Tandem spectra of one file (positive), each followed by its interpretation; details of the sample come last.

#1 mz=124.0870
{"ms2": {"54.0344": [70, "C3H4N+ (loss of C3H6N2)"], "56.0501": [62, "C3H6N+ (loss of C3H4N2)"], "68.0499": [23, "C4H6N+ (loss of C2H4N2)"], "81.0450": [440, "C4H5N2+ (loss of C2H5N)"], "82.0528": 392, "83.0562": 37, "83.0606": [289, "C4H7N2+ (loss of C2H3N)"], "95.0605": [35, "C5H7N2+ (loss of CH3N)"], "96.0684": 48, "124.0871": [999, "precursor"]}}
-> Ion formula C6H10N3+; adduct and structure open. RT = 6.8 min

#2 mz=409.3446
{"ms2": {"69.0703": [75, "C5H9+"], "81.0702": [129, "C6H9+"], "95.0856": [127, "C7H11+"], "97.1013": [54, "C7H13+"], "107.0856": [53, "C8H11+"], "109.1013": [111, "C8H13+"], "123.1170": [53, "C9H15+"], "173.0964": [283, "C12H13O+"], "269.1900": [95, "C19H25O+ (loss of C10H20)"], "409.3472": [999, "precursor"]}}
-> Ion formula C29H45O+; adduct and structure open. Class: Steroids and steroid derivatives. RT = 6.1 min

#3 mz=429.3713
{"ms2": {"57.0705": [290, "C4H9+"], "71.0859": [283, "C5H11+"], "81.0701": [371, "C6H9+"], "95.0858": [547, "C7H11+"], "109.1014": [297, "C8H13+"], "121.1015": 228, "163.1116": [255, "C11H15O+"], "165.0913": [999, "C10H13O2+"], "411.3612": [233, "C29H47O+ (loss of H2O)"], "429.3713": [891, "precursor"]}}
-> Ion formula C29H49O2+; adduct and structure open. RT = 6.6 min

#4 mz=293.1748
{"ms2": {"81.0702": [520, "C6H9+"], "83.0494": [606, "C5H7O+"], "99.0441": [581, "C5H7O2+ (loss of C12H18O2)"], "109.0649": [584, "C7H9O+ (loss of C10H16O3)"], "123.0805": 368, "137.0965": [401, "C9H13O+ (loss of C8H12O3)"], "151.1122": [385, "C10H15O+ (loss of C7H10O3)"], "165.0910": [458, "C10H13O2+ (loss of C7H12O2)"], "183.1018": [999, "C10H15O3+ (loss of C7H10O)"], "195.1020": [427, "C11H15O3+ (loss of C6H10O)"]}}
-> Ion formula C17H25O4+; adduct and structure open. RT = 6.4 min

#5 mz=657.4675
{"ms2": {"57.0704": [44, "C4H9+"], "81.0701": [70, "C6H9+"], "95.0856": [47, "C7H11+"], "227.1280": [50, "C12H19O4+"], "401.2303": [999, "C22H34NaO5+"], "402.2341": 64, "411.3622": 111, "412.3658": 209, "413.3697": 47, "657.4702": [239, "precursor"]}}
-> Likely formula C38H66O7 ([M+Na]+, ion C38H66NaO7+). RT = 6.5 min

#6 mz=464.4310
{"ms2": {"57.0704": [291, "C4H9+"], "71.0859": [273, "C5H11+"], "85.1014": [210, "C6H13+"], "89.0599": 999, "133.0861": 378, "177.1125": 89, "195.1230": [302, "C8H19O5+"], "199.1694": [117, "C12H23O2+"], "200.1729": 93, "447.4064": [249, "C26H55O5+ (loss of NH3)"]}}
-> Likely formula C26H54O5 ([M+NH4]+, ion C26H58NO5+). RT = 6.3 min.
Chance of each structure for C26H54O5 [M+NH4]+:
- 0.46 2-[2-[2-(2-octadecoxyethoxy)ethoxy]ethoxy]ethanol, CCCCCCCCCCCCCCCCCCOCCOCCOCCOCCO
- 0.54 not listed

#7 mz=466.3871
{"ms2": {"55.0548": [208, "C4H7+"], "99.0442": [999, "C5H7O2+"], "101.0598": [176, "C5H9O2+"], "105.0700": [346, "C8H9+"], "119.0857": [210, "C9H11+"], "133.1013": 835, "147.1170": [338, "C11H15+"], "157.1014": [232, "C12H13+"], "175.1120": [513, "C12H15O+"], "193.1225": [603, "C12H17O2+"]}}
-> Likely formula C28H48O4 ([M+NH4]+, ion C28H52NO4+). RT = 6.2 min

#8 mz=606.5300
{"ms2": {"57.0705": [75, "C4H9+"], "59.0497": [135, "C3H7O+"], "71.0860": [85, "C5H11+"], "81.0703": [80, "C6H9+"], "87.0442": [299, "C4H7O2+"], "89.0599": 86, "95.0857": [84, "C7H11+"], "133.1013": 73, "255.2319": [999, "C16H31O2+"], "283.2631": [823, "C18H35O2+"]}}
-> Likely formula C34H68O7 ([M+NH4]+, ion C34H72NO7+). RT = 7.0 min.
Chance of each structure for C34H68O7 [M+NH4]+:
- 0.09 CCCCCCCCCCCCCC(=O)OCCOCCOCCOCCOCCOCCCCCCCCCC (in silico)
- 0.05 CCCCCCCCCCCCCCCC(=O)OCCOCCOCCOCCOCCOCCCCCCCC
- 0.86 not listed

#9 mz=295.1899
{"ms2": {"111.0806": [280, "C7H11O+ (loss of C10H16O3)"], "125.0963": 445, "133.1014": 295, "139.0754": [300, "C8H11O2+ (loss of C9H16O2)"], "149.0964": [371, "C10H13O+ (loss of C7H14O3)"], "151.1120": [498, "C10H15O+ (loss of C7H12O3)"], "153.0912": [382, "C9H13O2+ (loss of C8H14O2)"], "167.1069": [910, "C10H15O2+ (loss of C7H12O2)"], "183.1018": [349, "C10H15O3+ (loss of C7H12O)"], "195.1017": [999, "C11H15O3+ (loss of C6H12O)"]}}
-> Ion formula C17H27O4+; adduct and structure open. RT = 6.2 min

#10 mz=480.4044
{"ms2": {"81.0701": [99, "C6H9+"], "93.0700": [102, "C7H9+"], "97.0285": [93, "C5H5O2+"], "105.0700": [65, "C8H9+"], "107.0857": [165, "C8H11+"], "111.0442": [999, "C6H7O2+"], "133.1013": 372, "143.0858": [57, "C11H11+"], "161.0963": [509, "C11H13O+"], "179.1069": [482, "C11H15O2+"]}}
-> Ion formula C29H54NO4+; adduct and structure open. RT = 6.4 min

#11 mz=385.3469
{"ms2": {"71.0859": [188, "C5H11+"], "81.0702": [539, "C6H9+"], "95.0857": [299, "C7H11+"], "121.1012": 218, "135.1169": [541, "C10H15+"], "149.1328": [195, "C11H17+"], "163.1483": [337, "C12H19+"], "177.1638": [219, "C13H21+"], "275.2732": [688, "C20H35+ (loss of C7H10O)"], "385.3470": [999, "precursor"]}}
-> Ion formula C27H45O+; adduct and structure open. RT = 6.2 min

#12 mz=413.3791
{"ms2": {"69.0704": [250, "C5H9+"], "81.0701": [324, "C6H9+"], "95.0856": [450, "C7H11+"], "109.1013": [289, "C8H13+"], "159.1172": [755, "C12H15+"], "161.1327": [448, "C12H17+"], "173.1327": [308, "C13H17+"], "213.1638": [250, "C16H21+"], "395.3679": [999, "C29H47+ (loss of H2O)"], "413.3788": [761, "precursor"]}}
-> Level 3: related to the [M+H-H2O]+ ion of 7alpha-Hydroxycholesterol, CC(C)CCCC(C)C1CCC2C3C(O)C=C4CC(O)CCC4(C)C3CCC12C, with +C2H4 (+28.0313 Da). That gives C29H49O+. RT = 6.3 min

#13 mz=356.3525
{"ms2": {"57.0705": [651, "C4H9+"], "69.0703": [694, "C5H9+"], "71.0860": [462, "C5H11+"], "81.0702": [295, "C6H9+"], "83.0857": [695, "C6H11+"], "95.0857": [293, "C7H11+"], "97.1013": [739, "C7H13+"], "111.1170": [369, "C8H15+"], "338.3410": [284, "C22H44NO+ (loss of H2O)"], "356.3551": [999, "precursor"]}}
-> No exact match. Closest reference: FA 22:1 ([M+H]+ 339.3258), shifted by +17.0265 (+H3N). Ion formula C22H46NO2+. Suggests ammonia added, most simply the ammonium adduct of the same compound. The formula is firmer than the structure. RT = 6.2 min

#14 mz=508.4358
{"ms2": {"81.0701": [108, "C6H9+"], "93.0700": [91, "C7H9+"], "97.0285": [100, "C5H5O2+"], "105.0699": [63, "C8H9+"], "107.0857": [177, "C8H11+"], "111.0442": [999, "C6H7O2+"], "133.1013": 396, "135.1169": [63, "C10H15+"], "161.0963": [562, "C11H13O+"], "179.1068": [543, "C11H15O2+"]}}
-> Ion formula probably C31H58NO4+. RT = 6.8 min

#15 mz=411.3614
{"ms2": {"57.0704": [82, "C4H9+"], "69.0703": [90, "C5H9+"], "71.0859": [67, "C5H11+"], "81.0701": [309, "C6H9+"], "95.0857": [141, "C7H11+"], "97.1015": [64, "C7H13+"], "109.1011": [65, "C8H13+"], "157.1014": [101, "C12H13+"], "393.3508": [82, "C29H45+ (loss of H2O)"], "411.3626": [999, "precursor"]}}
-> Ion formula C29H47O+; adduct and structure open. RT = 6.3 min

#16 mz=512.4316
{"ms2": {"85.0650": [311, "C5H9O+"], "99.0442": [999, "C5H7O2+"], "101.0598": [414, "C5H9O2+"], "113.0598": [351, "C6H9O2+"], "133.1013": 501, "147.1171": [183, "C11H15+"], "151.1120": [167, "C10H15O+"], "175.1120": [550, "C12H15O+"], "193.1226": [741, "C12H17O2+"], "211.1331": [799, "C12H19O3+"]}}
-> Ion formula probably C30H58NO5+. RT = 6.2 min

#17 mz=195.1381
{"ms2": {"81.0702": [809, "C6H9+ (loss of C6H10O2)"], "85.0650": [999, "C5H9O+ (loss of C7H10O)"], "89.0599": 483, "93.0700": [495, "C7H9+ (loss of C5H10O2)"], "101.0598": [832, "C5H9O2+ (loss of C7H10)"], "107.0857": [451, "C8H11+ (loss of C4H8O2)"], "121.1015": 323, "135.1169": [396, "C10H15+ (loss of C2H4O2)"], "151.1121": [531, "C10H15O+ (loss of C2H4O)"], "159.1170": [555, "C12H15+ (loss of 2 H2O)"]}}
-> Ion formula C12H19O2+; adduct and structure open. RT = 6.4 min

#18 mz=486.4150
{"ms2": {"81.0702": [354, "C6H9+"], "85.0650": [256, "C5H9O+"], "101.0598": [565, "C5H9O2+"], "135.1169": [265, "C10H15+"], "149.1327": [239, "C11H17+"], "153.1276": [262, "C10H17O+"], "159.1171": [390, "C12H15+"], "177.1277": [311, "C12H17O+"], "195.1382": [999, "C12H19O2+"], "213.1488": [329, "C12H21O3+"]}}
-> Ion formula C28H56NO5+; adduct and structure open. RT = 6.1 min

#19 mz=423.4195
{"ms2": {"57.0704": [430, "C4H9+"], "69.0703": [526, "C5H9+"], "71.0859": [342, "C5H11+"], "81.0701": [716, "C6H9+"], "83.0858": [538, "C6H11+"], "95.0857": [999, "C7H11+"], "97.1013": [482, "C7H13+"], "109.1013": [747, "C8H13+"], "121.1013": 453, "123.1170": [337, "C9H15+"]}}
-> Level 3: related to FA 22:1, with +C6H12 (+84.0939 Da). So [M+H]+ of C28H54O2. Probably C6H12 more (longer chain); the site is not known. The scaffold is a hypothesis. RT = 6.1 min

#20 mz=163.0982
{"ms2": {"54.0344": [623, "C3H4N+ (loss of C5H7N3)"], "81.0450": [487, "C4H5N2+ (loss of C4H6N2)"], "82.0528": 373, "95.0604": [101, "C5H7N2+ (loss of C3H4N2)"], "121.0641": [173, "C6H7N3+•"], "122.0714": [999, "C6H8N3+ (loss of C2H3N)"], "123.0793": 291, "136.0871": [363, "C7H10N3+ (loss of HCN)"], "140.0820": 207, "163.0982": [749, "precursor"]}}
-> Ion formula C8H11N4+; adduct and structure open. RT = 6.3 min

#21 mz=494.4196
{"ms2": {"55.0548": [206, "C4H7+"], "99.0442": [999, "C5H7O2+"], "101.0598": [176, "C5H9O2+"], "105.0700": [380, "C8H9+"], "119.0857": [207, "C9H11+"], "133.1013": 843, "147.1170": [314, "C11H15+"], "157.1014": [222, "C12H13+"], "175.1119": [506, "C12H15O+"], "193.1225": [585, "C12H17O2+"]}}
-> Ion formula probably C30H56NO4+. RT = 6.5 min

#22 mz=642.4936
{"ms2": {"57.0705": [175, "C4H9+"], "81.0701": [166, "C6H9+"], "83.0857": [168, "C6H11+"], "95.0857": [179, "C7H11+"], "97.1013": [477, "C7H13+"], "125.0963": 752, "153.0913": [242, "C9H13O2+"], "189.1124": [727, "C9H17O4+"], "369.2278": [999, "C20H33O6+"], "625.4680": [280, "C36H65O8+ (loss of NH3)"]}}
-> Likely formula C36H64O8 ([M+NH4]+, ion C36H68NO8+). Another ion of the same compound would help confirm this. RT = 6.8 min

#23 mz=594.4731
{"ms2": {"149.0963": [277, "C10H13O+"], "153.0913": [377, "C9H13O2+"], "165.0912": [379, "C10H13O2+"], "167.1069": [559, "C10H15O2+"], "183.1018": [988, "C10H15O3+"], "195.1018": [999, "C11H15O3+"], "199.1694": [280, "C12H23O2+"], "213.1123": [267, "C11H17O4+"], "277.1798": [459, "C17H25O3+"], "295.1900": [340, "C17H27O4+"]}}
-> Likely formula C35H60O6 ([M+NH4]+, ion C35H64NO6+). RT = 6.2 min

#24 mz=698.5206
{"ms2": {"81.0701": [287, "C6H9+"], "95.0857": [383, "C7H11+"], "97.1013": [241, "C7H13+"], "125.0962": 257, "135.1169": [273, "C10H15+"], "163.1119": [458, "C11H15O+"], "227.1280": [999, "C12H19O4+"], "313.2731": [290, "C19H37O3+"], "425.2540": [239, "C23H37O7+"], "455.3740": [237, "C27H51O5+"]}}
-> Likely formula C39H68O9 ([M+NH4]+, ion C39H72NO9+). RT = 6.1 min

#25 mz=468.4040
{"ms2": {"81.0702": [999, "C6H9+"], "93.0700": [114, "C7H9+"], "95.0856": [158, "C7H11+"], "107.0857": [101, "C8H11+"], "121.0649": [97, "C8H9O+"], "135.1169": [324, "C10H15+"], "149.1328": [199, "C11H17+"], "159.1171": [195, "C12H15+"], "177.1276": [752, "C12H17O+"], "195.1382": [534, "C12H19O2+"]}}
-> Likely formula C28H50O4 ([M+NH4]+, ion C28H54NO4+). RT = 6.3 min

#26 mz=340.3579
{"ms2": {"57.0705": [16, "C4H9+"], "71.0859": [12, "C5H11+"], "74.0968": [114, "C4H12N+"], "340.3581": [999, "precursor"]}}
-> Likely formula C22H45NO ([M+H]+, ion C22H46NO+). RT = 6.5 min.
Chance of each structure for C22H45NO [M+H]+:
- 0.49 N,N-diethyloctadecanamide, CCCCCCCCCCCCCCCCCC(=O)N(CC)CC
- 0.51 not listed

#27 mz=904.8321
{"ms2": {"57.0704": [285, "C4H9+"], "69.0703": [368, "C5H9+"], "81.0701": [417, "C6H9+"], "83.0858": [430, "C6H11+"], "87.0442": [616, "C4H7O2+"], "95.0857": [539, "C7H11+"], "97.1012": [289, "C7H13+"], "109.1012": [322, "C8H13+"], "603.5350": [631, "C39H71O4+"], "605.5513": [999, "C39H73O4+"]}}
-> Lipid: TG 54:2 (C57H106O6, [M+NH4]+). Only the total of carbons and double bonds is known. RT = 6.4 min

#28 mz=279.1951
{"ms2": {"81.0701": [728, "C6H9+ (loss of C11H18O3)"], "93.0700": [464, "C7H9+ (loss of C10H18O3)"], "101.0598": [429, "C5H9O2+ (loss of C12H18O)"], "105.0700": [443, "C8H9+ (loss of C9H18O3)"], "107.0857": [579, "C8H11+ (loss of C9H16O3)"], "119.0856": [692, "C9H11+ (loss of C8H16O3)"], "135.1169": [888, "C10H15+ (loss of C7H12O3)"], "149.0235": 689, "151.1120": [999, "C10H15O+ (loss of C7H12O2)"], "225.1644": [418, "C17H21+ (loss of 3 H2O)"]}}
-> Ion formula C17H27O3+; adduct and structure open. RT = 6.3 min

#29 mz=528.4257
{"ms2": {"81.0701": [539, "C6H9+"], "101.0598": [220, "C5H9O2+"], "129.0547": [126, "C6H9O3+"], "149.0963": [219, "C10H13O+"], "163.1119": [195, "C11H15O+"], "167.1068": [568, "C10H15O2+"], "191.1068": [325, "C12H15O2+"], "209.1174": [999, "C12H17O3+"], "227.1280": [164, "C12H19O4+"], "493.3891": [130, "C30H53O5+ (loss of H2O + NH3)"]}}
-> Ion formula C30H58NO6+; adduct and structure open. RT = 6.1 min

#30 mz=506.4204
{"ms2": {"81.0702": [172, "C6H9+"], "95.0856": [161, "C7H11+"], "99.0443": [243, "C5H7O2+"], "105.0699": [175, "C8H9+"], "107.0857": [202, "C8H11+"], "111.0442": [999, "C6H7O2+"], "133.1013": 617, "161.0963": [625, "C11H13O+"], "179.1068": [516, "C11H15O2+"], "193.1222": [152, "C12H17O2+"]}}
-> Ion formula probably C31H56NO4+. RT = 6.4 min

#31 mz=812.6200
{"ms2": {"59.0496": [272, "C3H7O+"], "81.0702": [265, "C6H9+"], "87.0442": [309, "C4H7O2+"], "95.0856": [219, "C7H11+"], "97.1013": [243, "C7H13+"], "125.0962": 288, "184.0735": [999, "C5H15NO4P+"], "189.1124": [240, "C9H17O4+"], "227.1281": [433, "C12H19O4+"], "483.3685": 175}}
-> phosphatidylcholine; PC 38:3; C46H86NO8P; [M+H]+. Only the total of carbons and double bonds is known. RT = 6.5 min

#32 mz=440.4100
{"ms2": {"57.0705": [88, "C4H9+"], "62.0606": [150, "C2H8NO+"], "81.0702": [110, "C6H9+"], "87.0443": [466, "C4H7O2+"], "95.0857": [121, "C7H11+"], "102.0915": [200, "C5H12NO+"], "283.2630": [542, "C18H35O2+ (loss of C9H19NO)"], "300.2893": [102, "C18H38NO2+ (loss of C9H16O)"], "340.3215": [685, "C21H42NO2+ (loss of C6H12O)"], "440.4109": [999, "precursor"]}}
-> Likely formula C27H53NO3 ([M+H]+, ion C27H54NO3+). RT = 6.3 min.
Chance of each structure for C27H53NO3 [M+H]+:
- 0.20 CCCCCCCCCCCCCCCC(=O)OCCN1C(C)(C)CC(O)CC1(C)C (in silico)
- 0.80 not listed

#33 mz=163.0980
{"ms2": {"54.0344": [558, "C3H4N+ (loss of C5H7N3)"], "81.0450": [470, "C4H5N2+ (loss of C4H6N2)"], "82.0528": 347, "97.0762": [115, "C5H9N2+ (loss of C3H2N2)"], "121.0641": [116, "C6H7N3+•"], "122.0714": [999, "C6H8N3+ (loss of C2H3N)"], "123.0794": 236, "136.0871": [371, "C7H10N3+ (loss of HCN)"], "140.0821": 148, "163.0980": [789, "precursor"]}}
-> Ion formula C8H11N4+; adduct and structure open. RT = 6.7 min

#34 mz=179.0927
{"ms2": {"58.0657": [63, "C3H8N+ (loss of C5H3N3O)"], "68.0498": [44, "C4H6N+ (loss of C4H5N3O)"], "95.0605": [197, "C5H7N2+ (loss of C3H4N2O)"], "96.0558": 40, "110.0716": [55, "C5H8N3+ (loss of C3H3NO)"], "119.0493": 140, "120.0550": 48, "137.0823": [999, "C6H9N4+ (loss of C2H2O)"], "138.0665": [41, "C6H8N3O+ (loss of C2H3N)"], "179.0928": [191, "precursor"]}}
-> Ion formula C8H11N4O+; adduct and structure open. RT = 6.3 min

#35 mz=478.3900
{"ms2": {"81.0702": [202, "C6H9+"], "93.0701": [134, "C7H9+"], "95.0856": [126, "C7H11+"], "97.0286": [107, "C5H5O2+"], "105.0701": [107, "C8H9+"], "107.0857": [254, "C8H11+"], "111.0442": [999, "C6H7O2+"], "133.1013": 379, "161.0963": [532, "C11H13O+"], "179.1069": [495, "C11H15O2+"]}}
-> Likely formula C29H48O4 ([M+NH4]+, ion C29H52NO4+). RT = 6.1 min

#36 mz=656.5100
{"ms2": {"57.0704": [467, "C4H9+"], "67.0547": [462, "C5H7+"], "71.0859": [565, "C5H11+"], "81.0702": [868, "C6H9+"], "83.0858": [534, "C6H11+"], "95.0856": [931, "C7H11+"], "109.1013": [621, "C8H13+"], "121.1014": 511, "125.0962": 549, "313.2729": [999, "C19H37O3+"]}}
-> Likely formula C37H66O8 ([M+NH4]+, ion C37H70NO8+). RT = 6.1 min

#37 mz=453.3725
{"ms2": {"81.0702": [603, "C6H9+"], "95.0857": [915, "C7H11+"], "109.1014": [460, "C8H13+"], "123.1169": [434, "C9H15+"], "137.1326": [999, "C10H17+"], "201.1638": [212, "C15H21+"], "203.1797": [355, "C15H23+"], "215.1798": [232, "C16H23+"], "243.2109": [311, "C18H27+"], "393.3523": [541, "C29H45+ (loss of C2H4O2)"]}}
-> Ion formula C31H49O2+; adduct and structure open. RT = 6.4 min

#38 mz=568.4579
{"ms2": {"149.0963": [271, "C10H13O+"], "151.1120": [230, "C10H15O+"], "153.0912": [324, "C9H13O2+"], "165.0912": [362, "C10H13O2+"], "167.1069": [460, "C10H15O2+"], "183.1018": [999, "C10H15O3+"], "195.1018": [771, "C11H15O3+"], "213.1123": [211, "C11H17O4+"], "277.1798": [339, "C17H25O3+"], "295.1901": [319, "C17H27O4+"]}}
-> Likely formula C33H58O6 ([M+NH4]+, ion C33H62NO6+). RT = 6.1 min

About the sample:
Sample origin: Homo sapiens
MS platform: Q Exactive
Method: C18 positive ESI, Q Exactive
Material: oral cavity
Extract: ethanol-water (9:1)
Clinical group: healthy
Dataset: Amerindians UrbanizationGradient
Repository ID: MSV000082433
